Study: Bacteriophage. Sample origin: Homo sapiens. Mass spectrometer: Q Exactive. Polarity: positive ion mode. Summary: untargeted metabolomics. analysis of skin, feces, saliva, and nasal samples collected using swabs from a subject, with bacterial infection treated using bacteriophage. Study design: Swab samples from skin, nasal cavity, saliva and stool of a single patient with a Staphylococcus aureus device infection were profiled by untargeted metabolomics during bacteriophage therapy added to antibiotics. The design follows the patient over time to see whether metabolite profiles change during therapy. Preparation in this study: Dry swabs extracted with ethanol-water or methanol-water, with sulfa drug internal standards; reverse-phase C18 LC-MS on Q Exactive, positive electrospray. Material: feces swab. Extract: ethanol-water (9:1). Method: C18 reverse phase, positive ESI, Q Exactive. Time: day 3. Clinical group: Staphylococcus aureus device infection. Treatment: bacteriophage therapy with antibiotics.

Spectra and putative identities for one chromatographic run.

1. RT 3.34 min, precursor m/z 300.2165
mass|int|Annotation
60.0813|10|C3H10N+
69.0703|10|C5H9+
85.0286|100|C4H5O2+
111.1169|10|C8H15+
139.1118|18|C9H15O+
241.1437|15|C13H21O4+ loss of C3H9N
300.2172|40|C16H30NO4+ (precursor)
Fragments are those of a acylcarnitine. Mass fits CAR 9:1, C16H29NO4, as [M+H]+. Double-bond position and branching are not determined.

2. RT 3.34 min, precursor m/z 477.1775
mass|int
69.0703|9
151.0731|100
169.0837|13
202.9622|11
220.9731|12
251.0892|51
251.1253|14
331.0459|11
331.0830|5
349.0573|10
No confident match or formula.

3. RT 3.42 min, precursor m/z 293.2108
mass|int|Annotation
81.0701|30|C6H9+
95.0856|35|C7H11+
107.0856|33|C8H11+
123.0805|31|C8H11O+
127.1116|35|C8H15O+
149.0962|33|C10H13O+
151.1119|37|C10H15O+
168.1021|31|
275.2007|68|C18H27O2+ loss of H2O
293.2116|100|C18H29O3+ (precursor)
The ion is C18H29O3+. May be an in-source fragment.

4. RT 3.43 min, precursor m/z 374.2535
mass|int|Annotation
60.0813|20|C3H10N+
85.0286|93|C4H5O2+
144.1019|5|C7H14NO2+
149.1326|21|C11H17+
167.1432|15|C11H19O+
231.1594|42|C12H23O4+
269.1751|6|C15H25O4+
297.1694|6|C16H25O5+ loss of C3H11NO
315.1802|8|C16H27O6+ loss of C3H9N
374.2540|100|C19H36NO6+ (precursor)
Level 3: CAR 12:1;O2 | C19H35NO6 | [M+H]+.

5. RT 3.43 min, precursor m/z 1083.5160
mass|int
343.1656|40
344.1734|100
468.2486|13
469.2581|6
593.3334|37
Not annotated.

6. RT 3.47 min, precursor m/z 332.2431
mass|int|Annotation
60.0813|12|C3H10N+
85.0286|100|C4H5O2+
103.0390|4|C4H7O3+
145.0496|10|C6H9O4+
153.1275|5|C10H17O+
332.2434|63|C17H34NO5+ (precursor)
Fragments are those of a acylcarnitine. Mass fits CAR 10:0;O, C17H33NO5, as [M+H]+.

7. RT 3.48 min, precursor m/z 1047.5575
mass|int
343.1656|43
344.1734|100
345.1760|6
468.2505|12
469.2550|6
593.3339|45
Unknown.

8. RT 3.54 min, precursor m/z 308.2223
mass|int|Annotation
69.0703|6|C5H9+
262.2169|2|C17H28NO+ loss of CH2O2
290.2117|27|C18H28NO2+ loss of H2O
308.2223|100|C18H30NO3+ (precursor)
Likely formula C18H29NO3 ([M+H]+, ion C18H30NO3+).
Structure candidates for C18H29NO3 [M+H]+, most likely first: 0.06 1-hydroxy-12-(5-hydroxy-6-methylpyridin-2-yl)dodecan-6-one, Cc1nc(CCCCCCC(=O)CCCCCO)ccc1O; 0.04 12-(4-hydroxyanilino)dodecanoic acid, O=C(O)CCCCCCCCCCCNc1ccc(O)cc1; 0.03 O=C(O)CC1(CN2CC3(CCCCC3)CC2=O)CCCCC1; 0.87 something else

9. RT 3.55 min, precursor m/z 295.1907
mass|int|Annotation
71.0495|8|C4H7O+
95.0856|10|C7H11+
121.1012|10|C9H13+
125.0597|26|C7H9O2+
127.1118|21|C8H15O+
155.1066|9|C9H15O2+
163.1118|13|C11H15O+
181.1224|11|C11H17O2+
191.1067|15|C12H15O2+
209.1174|100|C12H17O3+ loss of C5H10O
Likely formula C17H26O4 ([M+H]+, ion C17H27O4+).

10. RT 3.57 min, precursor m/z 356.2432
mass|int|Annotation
60.0813|20|C3H10N+
71.0495|18|C4H7O+
81.0701|8|C6H9+
85.0286|69|C4H5O2+
93.0700|14|C7H9+
107.0856|13|C8H11+
109.1013|8|C8H13+
135.1169|39|C10H15+
153.1275|12|C10H17O+
356.2428|100|C19H34NO5+ (precursor)
[M+H]+ of CAR 12:2;O, C19H33NO5 (rule-based lipid annotation). The places of the oxygens and of any double bond are not determined.

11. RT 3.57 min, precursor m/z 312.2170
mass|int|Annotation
60.0813|11|C3H10N+
67.0546|4|C5H7+
85.0286|100|C4H5O2+
109.1013|7|C8H13+
133.1013|6|C10H13+
151.1119|7|C10H15O+
253.1440|7|C14H21O4+ loss of C3H9N
312.2172|41|C17H30NO4+ (precursor)
CAR 10:2, C17H29NO4, [M+H]+; acylcarnitine by its class-specific fragments. Double-bond position and branching are not determined.

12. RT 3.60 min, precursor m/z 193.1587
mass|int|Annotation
93.0700|14|C7H9+
105.0699|11|C8H9+ loss of C5H12O
107.0856|24|C8H11+ loss of C5H10O
119.0856|22|C9H11+ loss of C4H10O
133.1013|52|C10H13+ loss of C3H8O
135.1169|100|C10H15+ loss of C3H6O
137.0962|16|C9H13O+ loss of C4H8
147.1169|14|C11H15+ loss of C2H6O
175.1483|64|C13H19+ loss of H2O
193.1587|81|C13H21O+ (precursor)
Likely formula C13H20O ([M+H]+, ion C13H21O+).
Structure candidates for C13H20O [M+H]+, most likely first: 0.10 Ionone, CC(=O)C=CC1C(C)=CCCC1(C)C; 0.05 1-(3-methyl-6-prop-1-en-2-ylcyclohex-2-en-1-yl)propan-2-one, C=C(C)C1CCC(C)=CC1CC(C)=O; 0.04 pseudoionone, CC(=O)C=CC=C(C)CCC=C(C)C; 0.81 something else

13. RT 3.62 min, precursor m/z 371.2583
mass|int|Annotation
95.0856|9|C7H11+
159.1170|9|C12H15+
197.1326|26|C15H17+
211.1484|10|C16H19+
243.1382|17|C16H19O2+
307.2422|49|C23H31+ loss of CH2O2 + H2O
325.2527|26|C23H33O+ loss of CH2O2
335.2373|14|C24H31O+ loss of 2 H2O
353.2478|100|C24H33O2+ loss of H2O
371.2585|92|C24H35O3+ (precursor)
The ion is C24H35O3+. Class: Steroids and steroid derivatives.

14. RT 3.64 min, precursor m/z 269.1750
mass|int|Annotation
67.0546|68|C5H7+
79.0545|31|C6H7+
81.0701|100|C6H9+
93.0700|76|C7H9+
95.0856|26|C7H11+
107.0856|43|C8H11+
121.1012|27|C9H13+
149.1326|68|C11H17+
159.1169|36|C12H15+
269.1747|84|C15H25O4+ (precursor)
The ion is C15H25O4+.

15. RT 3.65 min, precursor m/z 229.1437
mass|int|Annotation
57.0340|12|C3H5O+
67.0546|56|C5H7+
81.0701|6|C6H9+
83.0857|5|C6H11+
109.1012|100|C8H13+
119.0856|8|C9H11+
137.0961|6|C9H13O+ loss of C3H8O3
155.1067|9|C9H15O2+ loss of C3H6O2
173.1173|28|C9H17O3+ loss of C3H4O
229.1434|37|C12H21O4+ (precursor)
The ion is C12H21O4+.

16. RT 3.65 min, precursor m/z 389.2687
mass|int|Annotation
85.0285|26|C4H5O2+
95.0855|23|C7H11+
99.0441|25|C5H7O2+
145.1013|19|C11H13+
159.1175|24|C12H15+
197.1323|21|C15H17+
307.2421|32|C23H31+ loss of CH6O4
335.2375|42|C24H31O+ loss of 3 H2O
353.2477|100|C24H33O2+ loss of 2 H2O
371.2596|47|
The ion is C24H37O4+.

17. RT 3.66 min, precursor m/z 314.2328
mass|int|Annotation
60.0812|12|C3H10N+
69.0702|5|C5H9+
81.0700|5|C6H9+
85.0285|100|C4H5O2+
109.1012|4|C8H13+
111.1168|4|C8H15+
135.1168|4|C10H15+
153.1274|16|C10H17O+
255.1591|12|C14H23O4+ loss of C3H9N
314.2326|53|C17H32NO4+ (precursor)
CAR 10:1, C17H31NO4, [M+H]+; acylcarnitine by its class-specific fragments.

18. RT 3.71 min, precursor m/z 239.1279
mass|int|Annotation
59.0497|24|C3H7O+
67.0547|8|C5H7+
89.0598|9|C4H9O2+
95.0857|8|C7H11+
105.0336|100|C7H5O+
123.0805|8|C8H11O+
163.0755|77|C10H11O2+ loss of C3H8O2
183.1168|14|
197.1331|10|
221.1540|10|
Likely formula C13H18O4 ([M+H]+, ion C13H19O4+). Class: Benzene and substituted derivatives.
Structure candidates for C13H18O4 [M+H]+, most likely first: 0.10 1-(2-hydroxypropoxy)propan-2-yl benzoate, CC(O)COCC(C)OC(=O)c1ccccc1; 0.90 something else

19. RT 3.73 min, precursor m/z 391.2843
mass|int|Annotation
107.0856|9|C8H11+
145.1013|11|C11H13+
159.1170|11|C12H15+
173.1328|10|C13H17+
199.1480|9|C15H19+
213.1640|11|C16H21+
319.2424|18|C24H31+ loss of H8O4
337.2529|37|C24H33O+ loss of 3 H2O
355.2635|100|C24H35O2+ loss of 2 H2O
373.2741|15|C24H37O3+ loss of H2O
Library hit: cholic acid; C24H40O5; [M+H-H2O]+; CC(CCC(=O)O)C1CCC2C3C(O)CC4CC(O)CCC4(C)C3CC(O)C12C.

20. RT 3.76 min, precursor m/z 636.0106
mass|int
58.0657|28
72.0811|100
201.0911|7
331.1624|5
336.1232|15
Not annotated.
